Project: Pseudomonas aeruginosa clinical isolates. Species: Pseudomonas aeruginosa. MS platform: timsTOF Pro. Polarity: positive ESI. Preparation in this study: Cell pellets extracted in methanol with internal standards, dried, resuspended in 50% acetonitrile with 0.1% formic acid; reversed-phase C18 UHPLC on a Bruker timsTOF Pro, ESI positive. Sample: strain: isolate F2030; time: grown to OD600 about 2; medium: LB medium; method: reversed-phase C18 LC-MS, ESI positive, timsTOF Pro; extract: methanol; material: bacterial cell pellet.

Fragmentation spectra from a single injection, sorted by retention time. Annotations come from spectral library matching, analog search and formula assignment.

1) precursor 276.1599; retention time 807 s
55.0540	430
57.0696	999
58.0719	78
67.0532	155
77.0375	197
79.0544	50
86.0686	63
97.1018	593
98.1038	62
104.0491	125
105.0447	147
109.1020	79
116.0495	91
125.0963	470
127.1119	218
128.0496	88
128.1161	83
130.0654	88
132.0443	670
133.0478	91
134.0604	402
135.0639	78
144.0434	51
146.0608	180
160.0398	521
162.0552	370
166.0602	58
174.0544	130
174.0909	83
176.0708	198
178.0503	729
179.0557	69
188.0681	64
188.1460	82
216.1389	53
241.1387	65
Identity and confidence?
C16H22NO3+; most likely C16H21NO3 as [M+H]+. No structure assigned. Estimated probability 0.96.
Chance of each structure for C16H21NO3 [M+H]+: 3-Heptyl-3-hydroxy-2,4(1H,3H)-quinoline-dione, CCCCCCCC1(O)C(=O)c2ccccc2N=C1O 0.33; 2-heptyl-4-hydroxy-1-oxido-4H-quinolin-1-ium-3-one, CCCCCCCC1=[N+]([O-])c2ccccc2C(O)C1=O 0.06; other 0.61

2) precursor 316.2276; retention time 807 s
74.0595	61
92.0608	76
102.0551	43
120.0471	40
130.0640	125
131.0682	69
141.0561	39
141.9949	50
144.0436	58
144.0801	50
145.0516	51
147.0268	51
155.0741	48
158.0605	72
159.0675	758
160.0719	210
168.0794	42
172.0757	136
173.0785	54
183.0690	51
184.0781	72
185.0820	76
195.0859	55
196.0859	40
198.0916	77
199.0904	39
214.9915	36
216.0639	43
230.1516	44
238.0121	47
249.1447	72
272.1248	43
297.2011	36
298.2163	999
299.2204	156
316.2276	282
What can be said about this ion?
C20H30NO2+; most likely C20H29NO2 as [M+H]+. No structure assigned. Estimated probability 0.95.
Chance of each structure for C20H29NO2 [M+H]+: CCCCCCCCC(O)CCc1cc(=O)c2ccccc2[nH]1 (in silico) 0.04; 1-oxido-2-undecyl-1H-quinolin-1-ium-4-one, CCCCCCCCCCCC1=CC(=O)c2ccccc2[NH+]1[O-] 0.03; CCCCCCCCCC(O)Cc1cc(=O)c2ccccc2[nH]1 (in silico) 0.03; other 0.90

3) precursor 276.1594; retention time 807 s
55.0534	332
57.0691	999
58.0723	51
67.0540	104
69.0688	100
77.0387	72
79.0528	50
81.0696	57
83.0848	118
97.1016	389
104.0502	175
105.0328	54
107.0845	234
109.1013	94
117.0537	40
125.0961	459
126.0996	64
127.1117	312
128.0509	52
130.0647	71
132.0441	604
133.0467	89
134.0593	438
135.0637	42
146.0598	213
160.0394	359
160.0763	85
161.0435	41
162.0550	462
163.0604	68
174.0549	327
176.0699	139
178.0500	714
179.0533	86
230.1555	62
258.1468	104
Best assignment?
C16H22NO3+; most likely C16H21NO3 as [M+H]+. No structure assigned. Estimated probability 0.96.
Chance of each structure for C16H21NO3 [M+H]+: 3-Heptyl-3-hydroxy-2,4(1H,3H)-quinoline-dione, CCCCCCCC1(O)C(=O)c2ccccc2N=C1O 0.33; 2-heptyl-4-hydroxy-1-oxido-4H-quinolin-1-ium-3-one, CCCCCCCC1=[N+]([O-])c2ccccc2C(O)C1=O 0.06; other 0.61

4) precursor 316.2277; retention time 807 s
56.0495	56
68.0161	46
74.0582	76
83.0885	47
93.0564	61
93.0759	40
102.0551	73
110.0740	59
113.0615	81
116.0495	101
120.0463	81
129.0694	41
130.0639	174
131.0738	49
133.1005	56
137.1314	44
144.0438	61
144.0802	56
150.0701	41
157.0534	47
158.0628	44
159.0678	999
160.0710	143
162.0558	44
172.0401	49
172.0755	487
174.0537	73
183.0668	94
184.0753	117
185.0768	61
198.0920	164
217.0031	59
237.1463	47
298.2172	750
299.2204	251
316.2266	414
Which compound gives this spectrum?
Fragments: 298.2172 C20H28NO+, 172.0755 C11H10NO+, 116.0495 C8H6N+, 102.0551 C4H8NO2+. C20H30NO2+; most likely C20H29NO2 as [M+H]+. No structure assigned. Estimated probability 0.95.
Chance of each structure for C20H29NO2 [M+H]+: CCCCCCCCC(O)CCc1cc(=O)c2ccccc2[nH]1 (in silico) 0.04; 1-oxido-2-undecyl-1H-quinolin-1-ium-4-one, CCCCCCCCCCCC1=CC(=O)c2ccccc2[NH+]1[O-] 0.03; CCCCCCCCCC(O)Cc1cc(=O)c2ccccc2[nH]1 (in silico) 0.03; other 0.90

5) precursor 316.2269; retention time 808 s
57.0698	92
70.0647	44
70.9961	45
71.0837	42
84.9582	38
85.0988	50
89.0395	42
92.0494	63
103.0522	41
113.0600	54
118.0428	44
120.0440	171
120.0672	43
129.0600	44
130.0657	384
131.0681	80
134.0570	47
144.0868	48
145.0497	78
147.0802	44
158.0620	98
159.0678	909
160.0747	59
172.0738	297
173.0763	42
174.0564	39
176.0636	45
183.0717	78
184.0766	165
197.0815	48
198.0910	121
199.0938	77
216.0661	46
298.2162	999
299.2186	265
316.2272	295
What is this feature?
C20H30NO2+; most likely C20H29NO2 as [M+H]+. No structure assigned. Estimated probability 0.95.
Chance of each structure for C20H29NO2 [M+H]+: CCCCCCCCC(O)CCc1cc(=O)c2ccccc2[nH]1 (in silico) 0.04; 1-oxido-2-undecyl-1H-quinolin-1-ium-4-one, CCCCCCCCCCCC1=CC(=O)c2ccccc2[NH+]1[O-] 0.03; CCCCCCCCCC(O)Cc1cc(=O)c2ccccc2[nH]1 (in silico) 0.03; other 0.90

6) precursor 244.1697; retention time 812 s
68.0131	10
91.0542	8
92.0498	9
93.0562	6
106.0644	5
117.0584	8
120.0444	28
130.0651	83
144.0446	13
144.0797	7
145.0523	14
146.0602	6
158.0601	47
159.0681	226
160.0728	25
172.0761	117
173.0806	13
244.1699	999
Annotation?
C16H21NO, seen as [M+H]+; assigned to HHQ, CCCCCCCc1cc(=O)c2ccccc2[nH]1. Estimated probability 0.96.
Chance of each structure for C16H21NO [M+H]+: HHQ, CCCCCCCc1cc(=O)c2ccccc2[nH]1 0.96; other 0.04

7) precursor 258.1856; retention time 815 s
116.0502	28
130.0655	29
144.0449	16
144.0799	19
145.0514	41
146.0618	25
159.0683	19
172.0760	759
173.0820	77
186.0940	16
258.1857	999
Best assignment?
C17H24NO+; most likely C17H23NO as [M+H]+. No structure assigned. Class: Quinolines and derivatives. Estimated probability 0.94.
Chance of each structure for C17H23NO [M+H]+: CCCCCCCCC1=Nc2ccccc2C(=O)C1 (in silico) 0.13; 2-(5-methylheptyl)-1H-quinolin-4-one, CCC(C)CCCCc1cc(=O)c2ccccc2[nH]1 0.06; CCCCCCC(C)c1cc(=O)c2ccccc2[nH]1 (in silico) 0.03; other 0.78

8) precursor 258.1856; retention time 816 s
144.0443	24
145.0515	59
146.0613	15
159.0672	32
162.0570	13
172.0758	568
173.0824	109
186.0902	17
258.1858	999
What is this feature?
C17H24NO+; most likely C17H23NO as [M+H]+. No structure assigned. Estimated probability 0.97.
Chance of each structure for C17H23NO [M+H]+: 2-n-octyl-4-hydroxyquinoline, CCCCCCCCc1cc(=O)c2ccccc2[nH]1 0.48; 2-(4-methylheptyl)-1H-quinolin-4-one, CCCC(C)CCCc1cc(=O)c2ccccc2[nH]1 0.10; 2-(6-methylheptyl)-1H-quinolin-4-one, CC(C)CCCCCc1cc(=O)c2ccccc2[nH]1 0.06; 2-(5-methylheptyl)-1H-quinolin-4-one, CCC(C)CCCCc1cc(=O)c2ccccc2[nH]1 0.04; 2-Heptyl-4-methoxyquinoline, CCCCCCCc1cc(OC)c2ccccc2n1 0.03; other 0.29

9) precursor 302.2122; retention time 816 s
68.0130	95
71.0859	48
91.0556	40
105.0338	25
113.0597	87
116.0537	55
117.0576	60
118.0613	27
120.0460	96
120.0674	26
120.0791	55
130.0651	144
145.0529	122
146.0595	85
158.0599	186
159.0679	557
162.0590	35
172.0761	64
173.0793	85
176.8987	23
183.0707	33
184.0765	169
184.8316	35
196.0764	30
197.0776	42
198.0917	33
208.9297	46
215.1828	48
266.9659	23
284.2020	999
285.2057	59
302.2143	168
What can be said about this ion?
C19H28NO2+; most likely C19H27NO2 as [M+H]+. No structure assigned. Estimated probability 0.79.

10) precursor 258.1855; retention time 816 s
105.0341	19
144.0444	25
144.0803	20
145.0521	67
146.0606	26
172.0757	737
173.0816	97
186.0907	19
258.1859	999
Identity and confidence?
C17H24NO+; most likely C17H23NO as [M+H]+. No structure assigned. Estimated probability 0.95.
Chance of each structure for C17H23NO [M+H]+: CCCCCCCCC1=Nc2ccccc2C(=O)C1 (in silico) 0.13; 2-(5-methylheptyl)-1H-quinolin-4-one, CCC(C)CCCCc1cc(=O)c2ccccc2[nH]1 0.06; CCCCCCC(C)c1cc(=O)c2ccccc2[nH]1 (in silico) 0.03; other 0.78

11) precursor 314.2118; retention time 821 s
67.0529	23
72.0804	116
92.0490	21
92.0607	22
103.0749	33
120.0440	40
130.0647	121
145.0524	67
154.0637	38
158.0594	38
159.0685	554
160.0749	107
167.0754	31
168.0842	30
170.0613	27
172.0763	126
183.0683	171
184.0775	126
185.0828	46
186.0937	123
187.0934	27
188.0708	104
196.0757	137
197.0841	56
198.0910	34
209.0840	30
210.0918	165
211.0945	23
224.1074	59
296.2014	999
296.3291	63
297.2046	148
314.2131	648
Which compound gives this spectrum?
C20H28NO2+; most likely C20H27NO2 as [M+H]+. No structure assigned. Class: Quinolines and derivatives. Estimated probability 0.95.

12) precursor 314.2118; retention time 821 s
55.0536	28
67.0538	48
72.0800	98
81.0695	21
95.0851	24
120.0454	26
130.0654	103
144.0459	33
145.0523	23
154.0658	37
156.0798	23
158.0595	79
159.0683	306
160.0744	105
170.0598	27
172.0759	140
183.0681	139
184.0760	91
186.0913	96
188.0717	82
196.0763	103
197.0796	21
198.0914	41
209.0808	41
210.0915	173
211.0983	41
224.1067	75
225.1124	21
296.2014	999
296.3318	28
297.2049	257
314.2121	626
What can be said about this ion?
C20H28NO2+; most likely C20H27NO2 as [M+H]+. No structure assigned. Estimated probability 0.95.

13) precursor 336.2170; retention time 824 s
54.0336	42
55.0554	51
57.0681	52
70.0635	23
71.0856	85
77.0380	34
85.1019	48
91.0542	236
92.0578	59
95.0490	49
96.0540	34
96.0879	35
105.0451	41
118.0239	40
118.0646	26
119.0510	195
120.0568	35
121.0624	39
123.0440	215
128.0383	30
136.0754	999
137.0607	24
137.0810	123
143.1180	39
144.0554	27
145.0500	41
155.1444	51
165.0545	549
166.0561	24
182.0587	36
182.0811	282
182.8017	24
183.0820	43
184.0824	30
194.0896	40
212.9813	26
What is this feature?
C19H29NO4, [M+H]+: C10:0 N-Acyl Tyrosine or an isomer (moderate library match). CCCCCCCCCC(=O)NC(Cc1ccc(O)cc1)C(=O)O

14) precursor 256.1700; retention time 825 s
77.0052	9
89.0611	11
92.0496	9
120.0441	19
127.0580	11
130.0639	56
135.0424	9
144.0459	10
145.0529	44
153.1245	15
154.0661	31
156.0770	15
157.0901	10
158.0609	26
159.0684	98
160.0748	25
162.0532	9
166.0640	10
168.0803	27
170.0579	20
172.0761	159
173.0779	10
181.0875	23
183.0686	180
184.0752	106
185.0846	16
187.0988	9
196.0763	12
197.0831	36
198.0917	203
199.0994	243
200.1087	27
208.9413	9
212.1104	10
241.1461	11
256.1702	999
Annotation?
Precursor ion composition C17H22NO+; no structure assigned.

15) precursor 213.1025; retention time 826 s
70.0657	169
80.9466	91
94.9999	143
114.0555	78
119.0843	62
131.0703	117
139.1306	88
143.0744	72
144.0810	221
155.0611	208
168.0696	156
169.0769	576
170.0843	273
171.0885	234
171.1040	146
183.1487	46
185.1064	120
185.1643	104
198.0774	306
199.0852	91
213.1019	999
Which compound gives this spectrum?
C13H13N2O+; most likely C13H12N2O as [M+H]+. No structure assigned. Estimated probability 0.93.
Chance of each structure for C13H12N2O [M+H]+: Harmine, COc1ccc2c(c1)[nH]c1c(C)nccc12 0.41; 6-Methoxyharman, COc1ccc2[nH]c3c(C)nccc3c2c1 0.14; 7-methoxy-1-methyl-2H-pyrido[3,4-b]indole, COc1ccc2c3cc[nH]c(C)c-3nc2c1 0.13; 7-methoxy-1-methyl-5H-pyrido[4,3-b]indole, COc1ccc2c(c1)[nH]c1ccnc(C)c12 0.03; other 0.29

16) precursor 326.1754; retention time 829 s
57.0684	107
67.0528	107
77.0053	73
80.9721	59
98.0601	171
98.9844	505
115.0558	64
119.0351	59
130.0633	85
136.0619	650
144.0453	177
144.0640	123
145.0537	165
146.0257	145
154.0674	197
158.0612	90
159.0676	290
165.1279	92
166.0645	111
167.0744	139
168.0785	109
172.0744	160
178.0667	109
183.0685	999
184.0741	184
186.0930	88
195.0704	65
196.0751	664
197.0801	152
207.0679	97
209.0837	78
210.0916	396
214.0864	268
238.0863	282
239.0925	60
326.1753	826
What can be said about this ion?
Composition C20H24NO3+; not identified further. Estimated probability 0.93.

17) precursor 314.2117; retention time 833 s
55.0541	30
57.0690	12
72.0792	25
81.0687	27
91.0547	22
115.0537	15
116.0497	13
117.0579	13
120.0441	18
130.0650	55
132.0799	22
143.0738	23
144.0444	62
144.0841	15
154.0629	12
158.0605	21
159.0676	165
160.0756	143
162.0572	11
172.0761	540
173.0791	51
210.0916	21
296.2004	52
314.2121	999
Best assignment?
C20H28NO2+; most likely C20H27NO2 as [M+H]+. No structure assigned. Estimated probability 0.89.
Chance of each structure for C20H27NO2 [M+H]+: CCCCCCCCCC=Cc1cc(=O)c2ccccc2n1O (in silico) 0.13; other 0.87

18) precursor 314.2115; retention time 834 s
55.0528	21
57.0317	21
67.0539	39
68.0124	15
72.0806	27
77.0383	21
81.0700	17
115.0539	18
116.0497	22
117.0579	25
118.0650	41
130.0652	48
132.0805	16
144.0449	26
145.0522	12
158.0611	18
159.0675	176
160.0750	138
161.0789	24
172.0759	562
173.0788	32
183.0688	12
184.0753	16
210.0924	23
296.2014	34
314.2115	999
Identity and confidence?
Assigned ions: 172.0759 C11H10NO+, 160.0750 C10H10NO+. C20H28NO2+; most likely C20H27NO2 as [M+H]+. No structure assigned. Estimated probability 0.89.
Chance of each structure for C20H27NO2 [M+H]+: CCCCCCCCCC=Cc1cc(=O)c2ccccc2n1O (in silico) 0.13; other 0.87
